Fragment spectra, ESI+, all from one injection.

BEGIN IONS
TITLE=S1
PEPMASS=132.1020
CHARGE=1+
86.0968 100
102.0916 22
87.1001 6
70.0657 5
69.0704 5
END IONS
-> Likely formula C6H13NO2 ([M+H]+, ion C6H14NO2+). Retention time: 0.4 min.
Possible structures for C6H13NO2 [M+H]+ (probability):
  Leucine, CC(C)CC(N)C(=O)O, p=23%
  Isoleucine, CCC(C)C(N)C(=O)O, p=5%
  none of these, p=72%

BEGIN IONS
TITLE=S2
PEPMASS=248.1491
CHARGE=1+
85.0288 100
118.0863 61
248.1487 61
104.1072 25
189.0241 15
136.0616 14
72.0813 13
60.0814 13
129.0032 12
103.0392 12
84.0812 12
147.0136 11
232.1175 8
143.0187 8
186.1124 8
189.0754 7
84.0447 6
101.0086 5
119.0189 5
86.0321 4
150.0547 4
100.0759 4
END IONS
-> Assigned ions: 136.0616 C4H10NO4+, 118.0863 C5H12NO2+, 104.1072 C5H14NO+, 85.0288 C4H5O2+, 72.0813 C4H10N+, 60.0814 C3H10N+. [M+H]+ of CAR 4:0;O, C11H21NO5 (rule-based lipid annotation). Retention time: 0.4 min.

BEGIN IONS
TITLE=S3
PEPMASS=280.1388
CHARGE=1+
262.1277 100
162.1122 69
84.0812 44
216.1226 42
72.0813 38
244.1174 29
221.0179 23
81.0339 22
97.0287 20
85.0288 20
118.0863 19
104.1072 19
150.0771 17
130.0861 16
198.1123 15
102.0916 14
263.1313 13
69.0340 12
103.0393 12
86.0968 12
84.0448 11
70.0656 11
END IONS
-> Assigned ions: 262.1277 C11H20NO6+, 216.1226 C10H18NO4+, 162.1122 C7H16NO3+, 84.0812 C5H10N+. Likely formula C11H21NO7 ([M+H]+, ion C11H22NO7+). Retention time: 0.4 min.
Possible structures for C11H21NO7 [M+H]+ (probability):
  N-(1-Deoxy-1-fructosyl)valine, CC(C)C(NCC1(O)OC(CO)C(O)C1O)C(=O)O, p=7%
  CC(C)C(N)C(=O)OCC(=O)C(O)C(O)C(O)CO, p=7%
  N-(1-deoxy-fructopyranos-1-yl)-valine betaine, CC(C)C(NCC1(O)OCC(O)C(O)C1O)C(=O)O, p=7%
  CC(C)C(NCC(=O)C(O)C(O)C(O)CO)C(=O)O, p=6%
  CC(C)C(N)C(=O)OCC1(O)OC(CO)C(O)C1O, p=3%
  none of these, p=70%

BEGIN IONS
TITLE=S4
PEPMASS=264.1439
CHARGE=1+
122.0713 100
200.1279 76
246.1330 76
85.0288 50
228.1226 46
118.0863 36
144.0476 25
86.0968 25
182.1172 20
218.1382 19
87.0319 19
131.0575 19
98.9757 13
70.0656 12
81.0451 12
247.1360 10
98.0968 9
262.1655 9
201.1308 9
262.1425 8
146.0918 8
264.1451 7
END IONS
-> Lipid: CAR 4:0;O2 (C11H21NO6, [M+H]+). Retention time: 0.4 min.

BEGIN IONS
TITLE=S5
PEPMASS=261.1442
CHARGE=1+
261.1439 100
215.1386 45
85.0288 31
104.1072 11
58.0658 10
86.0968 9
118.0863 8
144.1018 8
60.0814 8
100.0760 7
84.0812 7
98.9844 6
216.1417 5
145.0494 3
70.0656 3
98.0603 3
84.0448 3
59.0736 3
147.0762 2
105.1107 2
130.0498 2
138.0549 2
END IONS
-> The ion is C11H21N2O5+. Likely class: Carboxylic acids and derivatives. Retention time: 0.4 min.
Possible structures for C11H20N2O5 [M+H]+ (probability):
  gamma-Glu-Ile, CCC(C)C(NC(=O)CCC(N)C(=O)O)C(=O)O, p=11%
  gamma-Glutamylleucine, CC(C)CC(NC(=O)CCC(N)C(=O)O)C(=O)O, p=5%
  none of these, p=84%

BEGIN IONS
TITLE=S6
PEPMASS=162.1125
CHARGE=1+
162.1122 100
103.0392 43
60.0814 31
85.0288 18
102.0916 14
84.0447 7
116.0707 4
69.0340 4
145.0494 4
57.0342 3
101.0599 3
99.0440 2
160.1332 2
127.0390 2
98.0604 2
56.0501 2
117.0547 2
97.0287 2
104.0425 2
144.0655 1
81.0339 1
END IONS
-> The ion is C7H16NO3+. Retention time: 0.4 min.

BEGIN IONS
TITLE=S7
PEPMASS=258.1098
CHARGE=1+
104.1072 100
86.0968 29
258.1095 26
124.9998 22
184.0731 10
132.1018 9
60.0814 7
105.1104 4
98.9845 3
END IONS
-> No confident match or formula. Retention time: 0.5 min.

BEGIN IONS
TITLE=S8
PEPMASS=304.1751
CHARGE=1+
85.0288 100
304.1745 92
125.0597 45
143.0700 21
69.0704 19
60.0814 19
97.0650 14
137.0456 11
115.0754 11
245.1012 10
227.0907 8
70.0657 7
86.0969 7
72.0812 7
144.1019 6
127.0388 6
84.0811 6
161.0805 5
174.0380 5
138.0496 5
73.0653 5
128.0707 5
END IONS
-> Lipid: CAR 7:1;O2 (C14H25NO6, [M+H]+). Retention time: 0.5 min.

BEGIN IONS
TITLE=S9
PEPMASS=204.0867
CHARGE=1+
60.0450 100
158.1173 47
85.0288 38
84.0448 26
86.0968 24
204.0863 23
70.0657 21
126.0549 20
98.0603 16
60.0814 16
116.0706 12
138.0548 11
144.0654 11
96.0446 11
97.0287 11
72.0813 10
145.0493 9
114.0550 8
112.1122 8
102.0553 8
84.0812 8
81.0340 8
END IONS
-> Fragments: 86.0968 C5H12N+, 85.0288 C4H5O2+, 84.0448 C4H6NO+, 60.0450 C2H6NO+. The ion is C8H14NO5+. Retention time: 0.5 min.
Possible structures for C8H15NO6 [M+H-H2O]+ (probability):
  N-Acetyl-glucopyranosylamine, CC(=O)NC1OC(CO)C(O)C(O)C1O, p=15%
  none of these, p=85%

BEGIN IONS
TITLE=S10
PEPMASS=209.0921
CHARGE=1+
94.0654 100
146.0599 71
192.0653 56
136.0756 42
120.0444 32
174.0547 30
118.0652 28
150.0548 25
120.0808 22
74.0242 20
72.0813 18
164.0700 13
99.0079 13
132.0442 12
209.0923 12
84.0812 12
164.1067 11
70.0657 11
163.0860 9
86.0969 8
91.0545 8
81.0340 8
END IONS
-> Assigned ions: 192.0653 C10H10NO3+, 146.0599 C9H8NO+, 136.0756 C8H10NO+, 94.0654 C6H8N+. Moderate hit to Kynurenine, Nc1ccccc1C(=O)CC(N)C(=O)O; C10H12N2O3 as [M+H]+. The formula is firmer than the structure. Retention time: 0.5 min.

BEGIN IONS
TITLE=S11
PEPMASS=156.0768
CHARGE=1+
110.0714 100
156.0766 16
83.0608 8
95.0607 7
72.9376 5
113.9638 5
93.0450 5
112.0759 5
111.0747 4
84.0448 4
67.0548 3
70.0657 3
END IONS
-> Formula C6H9N3O2, ion [M+H]+. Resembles histidine (NC(Cc1cnc[nH]1)C(=O)O) but not peak for peak; possibly an isomer. Retention time: 0.5 min.

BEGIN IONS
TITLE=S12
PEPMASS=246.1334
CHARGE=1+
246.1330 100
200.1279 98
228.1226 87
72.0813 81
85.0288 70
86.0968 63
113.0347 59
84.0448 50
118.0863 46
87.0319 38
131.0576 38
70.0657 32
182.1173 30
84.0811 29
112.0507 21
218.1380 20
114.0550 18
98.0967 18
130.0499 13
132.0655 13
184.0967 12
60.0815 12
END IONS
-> Fragment formulas: 228.1226 C11H18NO4+, 200.1279 C10H18NO3+, 72.0813 C4H10N+. Lipid: CAR 4:1;O (C11H19NO5, [M+H]+). Retention time: 0.5 min.

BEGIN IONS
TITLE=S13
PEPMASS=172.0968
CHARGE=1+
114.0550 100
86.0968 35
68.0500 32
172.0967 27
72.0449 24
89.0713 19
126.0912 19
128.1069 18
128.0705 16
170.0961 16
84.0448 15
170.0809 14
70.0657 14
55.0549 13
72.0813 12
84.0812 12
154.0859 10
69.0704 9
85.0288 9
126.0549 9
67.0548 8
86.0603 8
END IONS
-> Likely formula C8H13NO3 ([M+H]+, ion C8H14NO3+). Retention time: 0.5 min.

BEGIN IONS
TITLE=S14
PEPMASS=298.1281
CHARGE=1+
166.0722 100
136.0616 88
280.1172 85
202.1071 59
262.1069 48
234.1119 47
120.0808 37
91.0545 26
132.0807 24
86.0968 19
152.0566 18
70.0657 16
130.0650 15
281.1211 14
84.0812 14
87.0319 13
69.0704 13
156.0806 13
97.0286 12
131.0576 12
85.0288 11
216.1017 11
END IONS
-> Likely formula C14H19NO6 ([M+H]+, ion C14H20NO6+). Retention time: 0.5 min.
Possible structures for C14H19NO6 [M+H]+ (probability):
  O=C(O)C(Cc1ccccc1)NCC(=O)C(O)C(O)CO, p=17%
  O=C(O)C(Cc1ccccc1)NCC1(O)OCC(O)C1O, p=14%
  none of these, p=69%

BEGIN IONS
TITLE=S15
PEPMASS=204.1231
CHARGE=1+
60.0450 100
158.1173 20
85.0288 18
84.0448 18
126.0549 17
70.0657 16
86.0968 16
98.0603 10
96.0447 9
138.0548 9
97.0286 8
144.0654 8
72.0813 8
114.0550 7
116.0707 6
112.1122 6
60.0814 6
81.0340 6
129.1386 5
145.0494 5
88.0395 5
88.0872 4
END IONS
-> The ion is C9H18NO4+. Retention time: 0.5 min.

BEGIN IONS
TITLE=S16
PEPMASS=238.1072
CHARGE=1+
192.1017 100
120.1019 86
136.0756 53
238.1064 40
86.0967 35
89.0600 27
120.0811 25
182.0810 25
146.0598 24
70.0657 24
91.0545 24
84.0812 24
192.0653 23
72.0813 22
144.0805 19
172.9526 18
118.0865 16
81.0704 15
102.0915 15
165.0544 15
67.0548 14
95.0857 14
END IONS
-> Fragments: 192.1017 C11H14NO2+, 136.0756 C8H10NO+, 86.0967 C5H12N+. Likely formula C12H15NO4 ([M+H]+, ion C12H16NO4+). Retention time: 0.6 min.
Possible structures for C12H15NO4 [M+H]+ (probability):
  3-(4-hydroxyphenyl)-2-(propanoylamino)propanoic acid, CCC(=O)NC(Cc1ccc(O)cc1)C(=O)O, p=18%
  none of these, p=82%

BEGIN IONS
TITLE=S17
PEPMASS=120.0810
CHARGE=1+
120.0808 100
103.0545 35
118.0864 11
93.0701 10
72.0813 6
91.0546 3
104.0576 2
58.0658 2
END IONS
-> The ion is C8H10N+. May be an in-source fragment. Retention time: 0.6 min.

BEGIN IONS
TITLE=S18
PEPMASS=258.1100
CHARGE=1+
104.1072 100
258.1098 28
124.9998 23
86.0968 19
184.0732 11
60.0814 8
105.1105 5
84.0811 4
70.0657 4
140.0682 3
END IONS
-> Not annotated. Retention time: 0.6 min.

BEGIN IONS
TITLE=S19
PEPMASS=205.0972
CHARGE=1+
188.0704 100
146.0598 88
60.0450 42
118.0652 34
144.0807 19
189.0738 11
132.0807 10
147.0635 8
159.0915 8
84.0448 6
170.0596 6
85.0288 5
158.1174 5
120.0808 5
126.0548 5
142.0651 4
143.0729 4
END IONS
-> Peaks explained: 188.0704 C11H10NO2+, 146.0598 C9H8NO+. Level 3: C11H12N2O2 | [M+H]+ | Tryptophan or isomer | NC(Cc1c[nH]c2ccccc12)C(=O)O Ambiguous: O=C(O)CNCc1c[nH]c2ccccc12 fits too. Retention time: 0.6 min.

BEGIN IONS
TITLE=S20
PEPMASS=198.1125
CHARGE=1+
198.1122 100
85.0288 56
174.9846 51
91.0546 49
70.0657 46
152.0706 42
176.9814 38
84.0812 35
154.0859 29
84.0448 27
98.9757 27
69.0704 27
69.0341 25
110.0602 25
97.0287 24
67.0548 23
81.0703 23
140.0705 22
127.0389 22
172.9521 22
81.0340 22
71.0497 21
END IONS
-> Assigned ions: 154.0859 C8H12NO2+, 152.0706 C8H10NO2+, 91.0546 C7H7+, 85.0288 C4H5O2+, 84.0812 C5H10N+, 70.0657 C4H8N+. The ion is C10H16NO3+. Retention time: 0.7 min.

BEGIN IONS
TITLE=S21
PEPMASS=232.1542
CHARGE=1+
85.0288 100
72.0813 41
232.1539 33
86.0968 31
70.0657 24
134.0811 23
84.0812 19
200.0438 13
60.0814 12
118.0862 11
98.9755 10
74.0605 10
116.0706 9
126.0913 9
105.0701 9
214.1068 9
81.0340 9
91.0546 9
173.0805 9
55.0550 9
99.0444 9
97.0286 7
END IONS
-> Fragments: 86.0968 C5H12N+, 85.0288 C4H5O2+, 72.0813 C4H10N+. Lipid: CAR 4:0 (C11H21NO4, [M+H]+). Retention time: 0.7 min.

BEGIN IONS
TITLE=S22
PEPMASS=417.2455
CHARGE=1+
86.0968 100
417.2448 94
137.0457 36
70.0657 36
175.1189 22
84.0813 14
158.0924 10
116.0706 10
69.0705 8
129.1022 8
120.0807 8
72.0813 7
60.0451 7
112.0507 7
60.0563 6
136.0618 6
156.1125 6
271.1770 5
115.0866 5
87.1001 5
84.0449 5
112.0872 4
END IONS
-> Fragment formulas: 175.1189 C6H15N4O2+, 86.0968 C5H12N+, 84.0813 C5H10N+, 70.0657 C4H8N+. Likely formula C17H32N6O6 ([M+H]+, ion C17H33N6O6+). Retention time: 0.7 min.

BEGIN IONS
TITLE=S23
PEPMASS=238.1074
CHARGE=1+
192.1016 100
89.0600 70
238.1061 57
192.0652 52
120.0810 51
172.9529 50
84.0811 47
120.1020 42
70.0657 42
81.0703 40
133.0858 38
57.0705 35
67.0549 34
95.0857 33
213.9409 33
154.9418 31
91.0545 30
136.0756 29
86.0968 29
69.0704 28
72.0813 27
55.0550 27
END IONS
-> No annotation. Retention time: 0.7 min.

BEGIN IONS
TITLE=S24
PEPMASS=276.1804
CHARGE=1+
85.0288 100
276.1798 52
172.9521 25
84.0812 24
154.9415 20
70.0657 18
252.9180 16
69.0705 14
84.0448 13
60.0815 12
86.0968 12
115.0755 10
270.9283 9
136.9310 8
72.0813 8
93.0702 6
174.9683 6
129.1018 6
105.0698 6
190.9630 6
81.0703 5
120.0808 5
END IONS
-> Main product ions: 85.0288 C4H5O2+, 84.0812 C5H10N+. Fragments are those of a acylcarnitine. Mass fits CAR 6:0;O, C13H25NO5, as [M+H]+. Retention time: 0.8 min.

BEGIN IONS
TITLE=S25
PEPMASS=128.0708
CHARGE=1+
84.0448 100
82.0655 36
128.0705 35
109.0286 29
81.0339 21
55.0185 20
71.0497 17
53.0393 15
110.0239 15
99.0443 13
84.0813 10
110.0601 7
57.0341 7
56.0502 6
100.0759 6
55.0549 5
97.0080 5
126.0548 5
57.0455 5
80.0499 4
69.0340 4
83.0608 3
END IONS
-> The ion is C6H10NO2+. Retention time: 1.0 min.

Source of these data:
Sample origin: Mus musculus
Mass spectrometer: Q Exactive Plus
Study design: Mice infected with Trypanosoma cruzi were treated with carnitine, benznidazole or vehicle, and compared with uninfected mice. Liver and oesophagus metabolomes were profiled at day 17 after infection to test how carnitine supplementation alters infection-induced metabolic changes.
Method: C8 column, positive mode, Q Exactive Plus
Strain: C3H/HeJ
Time: 17 days after infection
Treatment: infected, benznidazole
Health: acute Chagas disease
Material: liver
Data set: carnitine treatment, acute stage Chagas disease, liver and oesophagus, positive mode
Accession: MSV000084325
